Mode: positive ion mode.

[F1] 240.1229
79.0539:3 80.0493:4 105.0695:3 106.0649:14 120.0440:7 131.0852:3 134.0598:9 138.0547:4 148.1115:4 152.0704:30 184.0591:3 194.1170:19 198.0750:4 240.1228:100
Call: Ion C12H18NO4+, likely [M+H]+ of C12H17NO4; structure open. Eluted at 198 s.
Chance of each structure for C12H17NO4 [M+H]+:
CC1=C(C(=O)O)C(C(C)C)C(C(=O)O)=C(C)N1: 0.15
CCCC1C(C(=O)O)=C(C)NC(C)=C1C(=O)O: 0.10
none of these: 0.75
Annotated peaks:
79.0539 C6H7+
80.0493 C5H6N+
105.0695 C8H9+
106.0649 C7H8N+
120.0440 C7H6NO+
131.0852 C10H11+
134.0598 C8H8NO+
138.0547 C7H8NO2+
148.1115 C10H14N+
152.0704 C8H10NO2+
194.1170 C11H16NO2+
198.0750 C9H12NO4+
240.1228 precursor

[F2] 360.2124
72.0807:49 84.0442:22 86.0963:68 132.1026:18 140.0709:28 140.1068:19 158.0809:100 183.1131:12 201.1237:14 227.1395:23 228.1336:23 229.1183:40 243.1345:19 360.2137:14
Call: Ion C16H30N3O6+, likely [M+H]+ of C16H29N3O6; structure open. Eluted at 247 s.
Annotated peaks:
72.0807 C4H10N+
84.0442 C4H6NO+
86.0963 C5H12N+
132.1026 C6H14NO2+
140.0709 C7H10NO2+
140.1068 C8H14NO+
158.0809 C7H12NO3+
183.1131 C9H15N2O2+
201.1237 C9H17N2O3+
227.1395 C11H19N2O3+
228.1336 C10H18N3O3+
229.1183 C10H17N2O4+
243.1345 C11H19N2O4+
360.2137 precursor

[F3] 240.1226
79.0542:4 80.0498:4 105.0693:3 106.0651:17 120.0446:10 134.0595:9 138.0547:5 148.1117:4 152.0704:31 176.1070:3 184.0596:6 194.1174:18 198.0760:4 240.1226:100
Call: Ion C12H18NO4+, likely [M+H]+ of C12H17NO4; structure open. Eluted at 199 s.
Chance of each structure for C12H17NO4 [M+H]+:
CC1=C(C(=O)O)C(C(C)C)C(C(=O)O)=C(C)N1: 0.15
CCCC1C(C(=O)O)=C(C)NC(C)=C1C(=O)O: 0.10
none of these: 0.75
Annotated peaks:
79.0542 C6H7+
80.0498 C5H6N+
105.0693 C8H9+
106.0651 C7H8N+
120.0446 C7H6NO+
134.0595 C8H8NO+
138.0547 C7H8NO2+
148.1117 C10H14N+
152.0704 C8H10NO2+
176.1070 C11H14NO+
184.0596 C8H10NO4+
194.1174 C11H16NO2+
198.0760 C9H12NO4+
240.1226 precursor

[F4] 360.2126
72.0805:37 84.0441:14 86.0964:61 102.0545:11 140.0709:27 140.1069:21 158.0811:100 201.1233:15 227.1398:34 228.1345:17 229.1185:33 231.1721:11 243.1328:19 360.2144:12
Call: Ion C16H30N3O6+, likely [M+H]+ of C16H29N3O6; structure open. Eluted at 245 s.
Annotated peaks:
72.0805 C4H10N+
84.0441 C4H6NO+
86.0964 C5H12N+
102.0545 C4H8NO2+
140.0709 C7H10NO2+
140.1069 C8H14NO+
158.0811 C7H12NO3+
201.1233 C9H17N2O3+
227.1398 C11H19N2O3+
228.1345 C10H18N3O3+
229.1185 C10H17N2O4+
231.1721 C14H21N3+•
243.1328 C11H19N2O4+
360.2144 precursor

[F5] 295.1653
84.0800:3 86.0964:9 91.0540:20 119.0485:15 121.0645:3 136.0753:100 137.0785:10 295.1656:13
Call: H-Tyr-Leu-OH, CC(C)CC(NC(=O)C(N)Cc1ccc(O)cc1)C(=O)O or a close isomer (C15H22N2O4, [M+H]+). Eluted at 154 s.
Chance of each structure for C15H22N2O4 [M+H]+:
H-Tyr-Leu-OH, CC(C)CC(NC(=O)C(N)Cc1ccc(O)cc1)C(=O)O: 0.41
H-Tyr-Ile-OH, CCC(C)C(NC(=O)C(N)Cc1ccc(O)cc1)C(=O)O: 0.09
none of these: 0.50
Annotated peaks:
86.0964 C5H12N+
91.0540 C7H7+
119.0485 C8H7O+
136.0753 C8H10NO+
295.1656 precursor

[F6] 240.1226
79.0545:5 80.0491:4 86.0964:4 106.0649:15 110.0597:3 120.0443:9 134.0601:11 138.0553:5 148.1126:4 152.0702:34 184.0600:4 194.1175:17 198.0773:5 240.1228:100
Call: Ion C12H18NO4+, likely [M+H]+ of C12H17NO4; structure open. Eluted at 155 s.
Chance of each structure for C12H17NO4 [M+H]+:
CC1=C(C(=O)O)C(C(C)C)C(C(=O)O)=C(C)N1: 0.15
CCCC1C(C(=O)O)=C(C)NC(C)=C1C(=O)O: 0.10
none of these: 0.75
Annotated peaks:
79.0545 C6H7+
80.0491 C5H6N+
86.0964 C5H12N+
106.0649 C7H8N+
110.0597 C6H8NO+
120.0443 C7H6NO+
134.0601 C8H8NO+
138.0553 C7H8NO2+
148.1126 C10H14N+
152.0702 C8H10NO2+
184.0600 C8H10NO4+
194.1175 C11H16NO2+
240.1228 precursor

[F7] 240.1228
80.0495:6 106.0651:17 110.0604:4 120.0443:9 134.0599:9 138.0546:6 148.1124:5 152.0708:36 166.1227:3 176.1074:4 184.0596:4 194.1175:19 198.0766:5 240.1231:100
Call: Ion C12H18NO4+, likely [M+H]+ of C12H17NO4; structure open. Eluted at 165 s.
Chance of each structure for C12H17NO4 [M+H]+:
CC1=C(C(=O)O)C(C(C)C)C(C(=O)O)=C(C)N1: 0.15
CCCC1C(C(=O)O)=C(C)NC(C)=C1C(=O)O: 0.10
none of these: 0.75
Annotated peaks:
80.0495 C5H6N+
106.0651 C7H8N+
110.0604 C6H8NO+
120.0443 C7H6NO+
134.0599 C8H8NO+
138.0546 C7H8NO2+
148.1124 C10H14N+
152.0708 C8H10NO2+
166.1227 C10H16NO+
176.1074 C11H14NO+
184.0596 C8H10NO4+
194.1175 C11H16NO2+
198.0766 C9H12NO4+
240.1231 precursor

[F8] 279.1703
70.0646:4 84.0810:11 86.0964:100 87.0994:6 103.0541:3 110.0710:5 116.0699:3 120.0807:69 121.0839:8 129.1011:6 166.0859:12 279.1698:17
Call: Putatively H-Leu-Phe-OH (C15H22N2O3, [M+H]+): C(=O)(NC(Cc1ccccc1)C(=O)O)C(N)CC(C)C No standard was run, so an isomer is possible. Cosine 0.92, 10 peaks. Eluted at 282 s.
Annotated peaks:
70.0646 C4H8N+
84.0810 C5H10N+
86.0964 C5H12N+
116.0699 C5H10NO2+
120.0807 C8H10N+
129.1011 C6H13N2O+
166.0859 C9H12NO2+
279.1698 precursor

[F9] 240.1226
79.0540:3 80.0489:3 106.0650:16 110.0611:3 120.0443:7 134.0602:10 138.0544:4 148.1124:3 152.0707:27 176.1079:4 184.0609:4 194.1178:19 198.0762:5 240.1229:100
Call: Ion C12H18NO4+, likely [M+H]+ of C12H17NO4; structure open. Eluted at 183 s.
Chance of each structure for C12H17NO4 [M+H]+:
CC1=C(C(=O)O)C(C(C)C)C(C(=O)O)=C(C)N1: 0.15
CCCC1C(C(=O)O)=C(C)NC(C)=C1C(=O)O: 0.10
none of these: 0.75
Annotated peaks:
79.0540 C6H7+
80.0489 C5H6N+
106.0650 C7H8N+
120.0443 C7H6NO+
134.0602 C8H8NO+
138.0544 C7H8NO2+
148.1124 C10H14N+
152.0707 C8H10NO2+
184.0609 C8H10NO4+
194.1178 C11H16NO2+
198.0762 C9H12NO4+
240.1229 precursor

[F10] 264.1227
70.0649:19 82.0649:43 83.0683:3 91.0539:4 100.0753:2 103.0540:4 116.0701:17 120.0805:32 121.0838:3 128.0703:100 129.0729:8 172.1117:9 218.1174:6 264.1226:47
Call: Ion C14H18NO4+, likely [M+H]+ of C14H17NO4; structure open. Eluted at 230 s.
Chance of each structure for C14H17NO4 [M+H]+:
O=C(O)C(CN1CCCC1C(=O)O)c1ccccc1 (in silico): 0.09
O=C(O)C1CCCN1C(Cc1ccccc1)C(=O)O: 0.04
none of these: 0.87
Annotated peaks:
70.0649 C4H8N+
82.0649 C5H8N+
116.0701 C5H10NO2+
120.0805 C8H10N+
128.0703 C6H10NO2+
172.1117 C12H14N+
218.1174 C13H16NO2+
264.1226 precursor

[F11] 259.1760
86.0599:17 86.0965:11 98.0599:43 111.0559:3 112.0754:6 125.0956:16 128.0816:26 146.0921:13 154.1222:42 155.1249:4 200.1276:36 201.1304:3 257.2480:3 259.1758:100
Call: Ion C11H23N4O3+, likely [M+H]+ of C11H22N4O3; structure open. Eluted at 153 s.
Chance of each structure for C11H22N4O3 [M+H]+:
CC(C)CC(NC(=O)CCCN=C(N)N)C(=O)O (in silico): 0.20
none of these: 0.80
Annotated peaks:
86.0599 C4H8NO+
86.0965 C5H12N+
98.0599 C5H8NO+
111.0559 C5H7N2O+
112.0754 C6H10NO+
125.0956 C8H13O+
128.0816 C5H10N3O+
146.0921 C5H12N3O2+
154.1222 C9H16NO+
200.1276 C10H18NO3+
259.1758 precursor

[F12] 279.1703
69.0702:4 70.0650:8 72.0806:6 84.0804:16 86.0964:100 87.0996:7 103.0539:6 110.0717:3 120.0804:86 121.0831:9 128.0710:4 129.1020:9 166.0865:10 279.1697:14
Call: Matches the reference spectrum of H-Leu-Phe-OH. Formula C15H22N2O3, ion [M+H]+, structure CC(C)CC(N)C(=O)NC(Cc1ccccc1)C(=O)O. Regioisomers cannot be ruled out by MS2. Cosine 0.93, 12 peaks. Eluted at 280 s.
Annotated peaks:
69.0702 C5H9+
70.0650 C4H8N+
72.0806 C4H10N+
84.0804 C5H10N+
86.0964 C5H12N+
120.0804 C8H10N+
129.1020 C6H13N2O+
166.0865 C9H12NO2+
279.1697 precursor

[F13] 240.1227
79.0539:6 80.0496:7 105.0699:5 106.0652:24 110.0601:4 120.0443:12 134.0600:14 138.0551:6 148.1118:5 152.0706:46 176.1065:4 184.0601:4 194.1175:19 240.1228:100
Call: Ion C12H18NO4+, likely [M+H]+ of C12H17NO4; structure open. Eluted at 227 s.
Chance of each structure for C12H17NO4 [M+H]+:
CC1=C(C(=O)O)C(C(C)C)C(C(=O)O)=C(C)N1: 0.15
CCCC1C(C(=O)O)=C(C)NC(C)=C1C(=O)O: 0.10
none of these: 0.75
Annotated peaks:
79.0539 C6H7+
80.0496 C5H6N+
105.0699 C8H9+
106.0652 C7H8N+
110.0601 C6H8NO+
120.0443 C7H6NO+
134.0600 C8H8NO+
138.0551 C7H8NO2+
148.1118 C10H14N+
152.0706 C8H10NO2+
176.1065 C11H14NO+
184.0601 C8H10NO4+
194.1175 C11H16NO2+
240.1228 precursor

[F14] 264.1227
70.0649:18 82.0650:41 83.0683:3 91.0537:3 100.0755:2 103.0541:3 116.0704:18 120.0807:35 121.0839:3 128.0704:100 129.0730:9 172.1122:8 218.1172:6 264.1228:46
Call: Ion C14H18NO4+, likely [M+H]+ of C14H17NO4; structure open. Eluted at 228 s.
Chance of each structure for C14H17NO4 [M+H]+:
O=C(O)C(CN1CCCC1C(=O)O)c1ccccc1 (in silico): 0.09
O=C(O)C1CCCN1C(Cc1ccccc1)C(=O)O: 0.04
none of these: 0.87
Annotated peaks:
70.0649 C4H8N+
82.0650 C5H8N+
116.0704 C5H10NO2+
120.0807 C8H10N+
128.0704 C6H10NO2+
172.1122 C12H14N+
218.1172 C13H16NO2+
264.1228 precursor

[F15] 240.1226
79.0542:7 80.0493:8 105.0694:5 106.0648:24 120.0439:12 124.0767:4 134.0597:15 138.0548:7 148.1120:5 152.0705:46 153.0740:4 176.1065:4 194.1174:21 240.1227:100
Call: Ion C12H18NO4+, likely [M+H]+ of C12H17NO4; structure open. Eluted at 196 s.
Chance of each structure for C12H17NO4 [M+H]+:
CC1=C(C(=O)O)C(C(C)C)C(C(=O)O)=C(C)N1: 0.15
CCCC1C(C(=O)O)=C(C)NC(C)=C1C(=O)O: 0.10
none of these: 0.75
Annotated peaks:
79.0542 C6H7+
80.0493 C5H6N+
105.0694 C8H9+
106.0648 C7H8N+
120.0439 C7H6NO+
134.0597 C8H8NO+
138.0548 C7H8NO2+
148.1120 C10H14N+
152.0705 C8H10NO2+
176.1065 C11H14NO+
194.1174 C11H16NO2+
240.1227 precursor

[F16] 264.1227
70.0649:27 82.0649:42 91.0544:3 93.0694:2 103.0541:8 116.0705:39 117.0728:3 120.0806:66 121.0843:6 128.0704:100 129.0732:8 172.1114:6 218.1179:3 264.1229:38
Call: Ion C14H18NO4+, likely [M+H]+ of C14H17NO4; structure open. Eluted at 243 s.
Chance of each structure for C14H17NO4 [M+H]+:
O=C(O)C(CN1CCCC1C(=O)O)c1ccccc1 (in silico): 0.09
O=C(O)C1CCCN1C(Cc1ccccc1)C(=O)O: 0.04
none of these: 0.87
Annotated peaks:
70.0649 C4H8N+
82.0649 C5H8N+
103.0541 C8H7+
116.0705 C5H10NO2+
120.0806 C8H10N+
128.0704 C6H10NO2+
172.1114 C12H14N+
264.1229 precursor

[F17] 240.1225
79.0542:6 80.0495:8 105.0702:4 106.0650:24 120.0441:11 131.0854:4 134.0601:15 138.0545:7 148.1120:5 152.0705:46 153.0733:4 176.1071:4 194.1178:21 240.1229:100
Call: Ion C12H18NO4+, likely [M+H]+ of C12H17NO4; structure open. Eluted at 212 s.
Chance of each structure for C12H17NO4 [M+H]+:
CC1=C(C(=O)O)C(C(C)C)C(C(=O)O)=C(C)N1: 0.15
CCCC1C(C(=O)O)=C(C)NC(C)=C1C(=O)O: 0.10
none of these: 0.75
Annotated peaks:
79.0542 C6H7+
80.0495 C5H6N+
105.0702 C8H9+
106.0650 C7H8N+
120.0441 C7H6NO+
131.0854 C10H11+
134.0601 C8H8NO+
138.0545 C7H8NO2+
148.1120 C10H14N+
152.0705 C8H10NO2+
176.1071 C11H14NO+
194.1178 C11H16NO2+
240.1229 precursor

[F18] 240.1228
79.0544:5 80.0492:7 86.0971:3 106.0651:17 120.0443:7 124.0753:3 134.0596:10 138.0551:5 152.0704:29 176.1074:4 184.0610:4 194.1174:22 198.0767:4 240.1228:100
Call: Ion C12H18NO4+, likely [M+H]+ of C12H17NO4; structure open. Eluted at 167 s.
Chance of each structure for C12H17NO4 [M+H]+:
CC1=C(C(=O)O)C(C(C)C)C(C(=O)O)=C(C)N1: 0.15
CCCC1C(C(=O)O)=C(C)NC(C)=C1C(=O)O: 0.10
none of these: 0.75
Annotated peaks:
79.0544 C6H7+
80.0492 C5H6N+
86.0971 C5H12N+
106.0651 C7H8N+
120.0443 C7H6NO+
124.0753 C7H10NO+
134.0596 C8H8NO+
138.0551 C7H8NO2+
152.0704 C8H10NO2+
176.1074 C11H14NO+
184.0610 C8H10NO4+
194.1174 C11H16NO2+
198.0767 C9H12NO4+
240.1228 precursor

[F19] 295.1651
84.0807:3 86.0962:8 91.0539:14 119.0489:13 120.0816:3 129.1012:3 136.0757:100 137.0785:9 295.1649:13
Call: H-Tyr-Leu-OH, CC(C)CC(NC(=O)C(N)Cc1ccc(O)cc1)C(=O)O or a close isomer (C15H22N2O4, [M+H]+). Eluted at 155 s.
Chance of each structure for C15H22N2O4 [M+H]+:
H-Tyr-Leu-OH, CC(C)CC(NC(=O)C(N)Cc1ccc(O)cc1)C(=O)O: 0.40
H-Tyr-Ile-OH, CCC(C)C(NC(=O)C(N)Cc1ccc(O)cc1)C(=O)O: 0.09
none of these: 0.51
Annotated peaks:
86.0962 C5H12N+
91.0539 C7H7+
119.0489 C8H7O+
136.0757 C8H10NO+
295.1649 precursor

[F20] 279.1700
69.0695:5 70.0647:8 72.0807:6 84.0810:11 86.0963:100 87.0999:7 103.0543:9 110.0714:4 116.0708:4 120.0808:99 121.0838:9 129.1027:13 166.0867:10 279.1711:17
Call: [M+H]+ of H-Leu-Phe-OH (C15H22N2O3); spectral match. CC(C)CC(N)C(=O)NC(Cc1ccccc1)C(=O)O Stereochemistry is not determined. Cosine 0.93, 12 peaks. Eluted at 279 s.
Annotated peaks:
69.0695 C5H9+
70.0647 C4H8N+
72.0807 C4H10N+
84.0810 C5H10N+
86.0963 C5H12N+
116.0708 C5H10NO2+
120.0808 C8H10N+
129.1027 C6H13N2O+
166.0867 C9H12NO2+
279.1711 precursor

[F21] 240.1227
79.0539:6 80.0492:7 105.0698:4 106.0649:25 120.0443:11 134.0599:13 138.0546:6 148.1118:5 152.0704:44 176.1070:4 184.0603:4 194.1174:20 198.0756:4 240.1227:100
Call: Ion C12H18NO4+, likely [M+H]+ of C12H17NO4; structure open. Eluted at 214 s.
Chance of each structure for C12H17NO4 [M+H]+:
CC1=C(C(=O)O)C(C(C)C)C(C(=O)O)=C(C)N1: 0.15
CCCC1C(C(=O)O)=C(C)NC(C)=C1C(=O)O: 0.10
none of these: 0.75
Annotated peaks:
79.0539 C6H7+
80.0492 C5H6N+
105.0698 C8H9+
106.0649 C7H8N+
120.0443 C7H6NO+
134.0599 C8H8NO+
138.0546 C7H8NO2+
148.1118 C10H14N+
152.0704 C8H10NO2+
176.1070 C11H14NO+
184.0603 C8H10NO4+
194.1174 C11H16NO2+
198.0756 C9H12NO4+
240.1227 precursor

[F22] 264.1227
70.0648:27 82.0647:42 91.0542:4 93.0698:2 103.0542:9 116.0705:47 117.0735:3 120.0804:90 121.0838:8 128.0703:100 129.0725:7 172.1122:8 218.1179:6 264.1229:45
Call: Ion C14H18NO4+, likely [M+H]+ of C14H17NO4; structure open. Eluted at 216 s.
Chance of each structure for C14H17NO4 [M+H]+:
O=C(O)C(CN1CCCC1C(=O)O)c1ccccc1 (in silico): 0.09
O=C(O)C1CCCN1C(Cc1ccccc1)C(=O)O: 0.04
none of these: 0.87
Annotated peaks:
70.0648 C4H8N+
82.0647 C5H8N+
91.0542 C7H7+
103.0542 C8H7+
116.0705 C5H10NO2+
120.0804 C8H10N+
128.0703 C6H10NO2+
172.1122 C12H14N+
218.1179 C13H16NO2+
264.1229 precursor

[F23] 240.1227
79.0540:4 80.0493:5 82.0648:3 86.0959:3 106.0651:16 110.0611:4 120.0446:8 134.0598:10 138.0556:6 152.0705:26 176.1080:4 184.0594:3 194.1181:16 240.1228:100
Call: Ion C12H18NO4+, likely [M+H]+ of C12H17NO4; structure open. Eluted at 152 s.
Chance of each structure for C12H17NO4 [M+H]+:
CC1=C(C(=O)O)C(C(C)C)C(C(=O)O)=C(C)N1: 0.15
CCCC1C(C(=O)O)=C(C)NC(C)=C1C(=O)O: 0.10
none of these: 0.75
Annotated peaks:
79.0540 C6H7+
80.0493 C5H6N+
82.0648 C5H8N+
86.0959 C5H12N+
106.0651 C7H8N+
120.0446 C7H6NO+
134.0598 C8H8NO+
138.0556 C7H8NO2+
152.0705 C8H10NO2+
184.0594 C8H10NO4+
194.1181 C11H16NO2+
240.1228 precursor

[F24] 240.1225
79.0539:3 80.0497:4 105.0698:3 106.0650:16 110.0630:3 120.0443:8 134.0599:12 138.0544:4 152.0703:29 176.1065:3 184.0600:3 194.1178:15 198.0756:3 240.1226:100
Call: Ion C12H18NO4+, likely [M+H]+ of C12H17NO4; structure open. Eluted at 182 s.
Chance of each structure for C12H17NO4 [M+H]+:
CC1=C(C(=O)O)C(C(C)C)C(C(=O)O)=C(C)N1: 0.15
CCCC1C(C(=O)O)=C(C)NC(C)=C1C(=O)O: 0.10
none of these: 0.75
Annotated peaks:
79.0539 C6H7+
80.0497 C5H6N+
105.0698 C8H9+
106.0650 C7H8N+
120.0443 C7H6NO+
134.0599 C8H8NO+
138.0544 C7H8NO2+
152.0703 C8H10NO2+
176.1065 C11H14NO+
184.0600 C8H10NO4+
194.1178 C11H16NO2+
198.0756 C9H12NO4+
240.1226 precursor

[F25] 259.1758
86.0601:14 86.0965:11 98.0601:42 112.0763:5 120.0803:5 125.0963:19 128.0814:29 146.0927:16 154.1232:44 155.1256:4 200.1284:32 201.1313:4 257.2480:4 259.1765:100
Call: Ion C11H23N4O3+, likely [M+H]+ of C11H22N4O3; structure open. Eluted at 154 s.
Chance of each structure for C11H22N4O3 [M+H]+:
CC(C)CC(NC(=O)CCCN=C(N)N)C(=O)O (in silico): 0.20
none of these: 0.80
Annotated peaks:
86.0601 C4H8NO+
86.0965 C5H12N+
98.0601 C5H8NO+
112.0763 C6H10NO+
120.0803 C8H10N+
125.0963 C8H13O+
128.0814 C5H10N3O+
146.0927 C5H12N3O2+
154.1232 C9H16NO+
200.1284 C10H18NO3+
259.1765 precursor

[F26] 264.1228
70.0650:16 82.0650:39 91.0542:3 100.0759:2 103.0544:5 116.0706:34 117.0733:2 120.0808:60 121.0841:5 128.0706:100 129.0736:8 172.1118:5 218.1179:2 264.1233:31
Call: Ion C14H18NO4+, likely [M+H]+ of C14H17NO4; structure open. Eluted at 246 s.
Chance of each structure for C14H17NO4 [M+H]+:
O=C(O)C(CN1CCCC1C(=O)O)c1ccccc1 (in silico): 0.09
O=C(O)C1CCCN1C(Cc1ccccc1)C(=O)O: 0.04
none of these: 0.87
Annotated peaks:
70.0650 C4H8N+
82.0650 C5H8N+
103.0544 C8H7+
116.0706 C5H10NO2+
120.0808 C8H10N+
128.0706 C6H10NO2+
172.1118 C12H14N+
264.1233 precursor

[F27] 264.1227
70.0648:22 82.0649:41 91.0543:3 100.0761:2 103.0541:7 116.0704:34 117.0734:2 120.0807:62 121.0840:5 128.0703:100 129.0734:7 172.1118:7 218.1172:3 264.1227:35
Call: Ion C14H18NO4+, likely [M+H]+ of C14H17NO4; structure open. Eluted at 244 s.
Chance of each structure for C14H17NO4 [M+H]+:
O=C(O)C(CN1CCCC1C(=O)O)c1ccccc1 (in silico): 0.09
O=C(O)C1CCCN1C(Cc1ccccc1)C(=O)O: 0.04
none of these: 0.87
Annotated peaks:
70.0648 C4H8N+
82.0649 C5H8N+
103.0541 C8H7+
116.0704 C5H10NO2+
120.0807 C8H10N+
128.0703 C6H10NO2+
172.1118 C12H14N+
264.1227 precursor

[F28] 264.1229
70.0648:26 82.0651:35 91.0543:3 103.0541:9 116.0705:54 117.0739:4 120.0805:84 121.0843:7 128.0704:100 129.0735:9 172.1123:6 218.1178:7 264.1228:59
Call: Ion C14H18NO4+, likely [M+H]+ of C14H17NO4; structure open. Eluted at 215 s.
Chance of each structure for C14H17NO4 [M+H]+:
O=C(O)C(CN1CCCC1C(=O)O)c1ccccc1 (in silico): 0.09
O=C(O)C1CCCN1C(Cc1ccccc1)C(=O)O: 0.04
none of these: 0.87
Annotated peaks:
70.0648 C4H8N+
82.0651 C5H8N+
103.0541 C8H7+
116.0705 C5H10NO2+
120.0805 C8H10N+
128.0704 C6H10NO2+
172.1123 C12H14N+
218.1178 C13H16NO2+
264.1228 precursor

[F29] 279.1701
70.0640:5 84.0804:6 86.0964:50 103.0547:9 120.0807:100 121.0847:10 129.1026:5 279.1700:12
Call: H-Leu-Phe-OH, C15H22N2O3, [M+H]+, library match (level 2). SMILES CC(C)CC(N)C(=O)NC(Cc1ccccc1)C(=O)O The isomer H-Phe-Leu-OH (CC(C)CC(NC(=O)C(N)Cc1ccccc1)C(=O)O) fits about as well. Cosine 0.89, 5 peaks. Eluted at 251 s.
Annotated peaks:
84.0804 C5H10N+
86.0964 C5H12N+
103.0547 C8H7+
120.0807 C8H10N+
279.1700 precursor

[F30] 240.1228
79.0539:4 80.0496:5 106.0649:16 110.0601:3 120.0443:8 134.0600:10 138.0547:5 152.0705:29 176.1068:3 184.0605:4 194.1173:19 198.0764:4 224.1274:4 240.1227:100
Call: Ion C12H18NO4+, likely [M+H]+ of C12H17NO4; structure open. Eluted at 230 s.
Chance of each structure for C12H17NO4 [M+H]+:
CC1=C(C(=O)O)C(C(C)C)C(C(=O)O)=C(C)N1: 0.15
CCCC1C(C(=O)O)=C(C)NC(C)=C1C(=O)O: 0.10
none of these: 0.75
Annotated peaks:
79.0539 C6H7+
80.0496 C5H6N+
106.0649 C7H8N+
110.0601 C6H8NO+
120.0443 C7H6NO+
134.0600 C8H8NO+
138.0547 C7H8NO2+
152.0705 C8H10NO2+
176.1068 C11H14NO+
184.0605 C8H10NO4+
194.1173 C11H16NO2+
198.0764 C9H12NO4+
240.1227 precursor

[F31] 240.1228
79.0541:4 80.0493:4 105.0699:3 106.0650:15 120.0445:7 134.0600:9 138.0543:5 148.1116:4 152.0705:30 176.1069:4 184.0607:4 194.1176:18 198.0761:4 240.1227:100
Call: Ion C12H18NO4+, likely [M+H]+ of C12H17NO4; structure open. Eluted at 228 s.
Chance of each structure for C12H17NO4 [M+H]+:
CC1=C(C(=O)O)C(C(C)C)C(C(=O)O)=C(C)N1: 0.15
CCCC1C(C(=O)O)=C(C)NC(C)=C1C(=O)O: 0.10
none of these: 0.75
Annotated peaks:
79.0541 C6H7+
80.0493 C5H6N+
105.0699 C8H9+
106.0650 C7H8N+
120.0445 C7H6NO+
134.0600 C8H8NO+
138.0543 C7H8NO2+
148.1116 C10H14N+
152.0705 C8H10NO2+
176.1069 C11H14NO+
184.0607 C8H10NO4+
194.1176 C11H16NO2+
198.0761 C9H12NO4+
240.1227 precursor

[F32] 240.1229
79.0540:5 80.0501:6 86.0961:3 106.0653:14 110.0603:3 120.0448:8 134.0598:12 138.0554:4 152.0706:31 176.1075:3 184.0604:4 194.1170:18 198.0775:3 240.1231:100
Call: Ion C12H18NO4+, likely [M+H]+ of C12H17NO4; structure open. Eluted at 168 s.
Chance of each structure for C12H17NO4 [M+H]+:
CC1=C(C(=O)O)C(C(C)C)C(C(=O)O)=C(C)N1: 0.15
CCCC1C(C(=O)O)=C(C)NC(C)=C1C(=O)O: 0.10
none of these: 0.75
Annotated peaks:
79.0540 C6H7+
80.0501 C5H6N+
86.0961 C5H12N+
106.0653 C7H8N+
110.0603 C6H8NO+
120.0448 C7H6NO+
134.0598 C8H8NO+
138.0554 C7H8NO2+
152.0706 C8H10NO2+
176.1075 C11H14NO+
184.0604 C8H10NO4+
194.1170 C11H16NO2+
240.1231 precursor

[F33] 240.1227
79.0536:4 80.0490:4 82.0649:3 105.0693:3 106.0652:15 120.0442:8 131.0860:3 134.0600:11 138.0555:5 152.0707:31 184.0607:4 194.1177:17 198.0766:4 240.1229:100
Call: Ion C12H18NO4+, likely [M+H]+ of C12H17NO4; structure open. Eluted at 181 s.
Chance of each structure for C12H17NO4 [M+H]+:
CC1=C(C(=O)O)C(C(C)C)C(C(=O)O)=C(C)N1: 0.15
CCCC1C(C(=O)O)=C(C)NC(C)=C1C(=O)O: 0.10
none of these: 0.75
Annotated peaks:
79.0536 C6H7+
80.0490 C5H6N+
82.0649 C5H8N+
105.0693 C8H9+
106.0652 C7H8N+
120.0442 C7H6NO+
131.0860 C10H11+
134.0600 C8H8NO+
138.0555 C7H8NO2+
152.0707 C8H10NO2+
184.0607 C8H10NO4+
194.1177 C11H16NO2+
198.0766 C9H12NO4+
240.1229 precursor

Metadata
Source: Pseudoalteromonas
Mass spectrometer: impact II
Preparation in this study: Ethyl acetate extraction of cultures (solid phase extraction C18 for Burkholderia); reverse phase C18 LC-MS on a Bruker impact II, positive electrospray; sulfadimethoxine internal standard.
Extract: fresh (wet) material
Material: bacterial culture from coral isolate
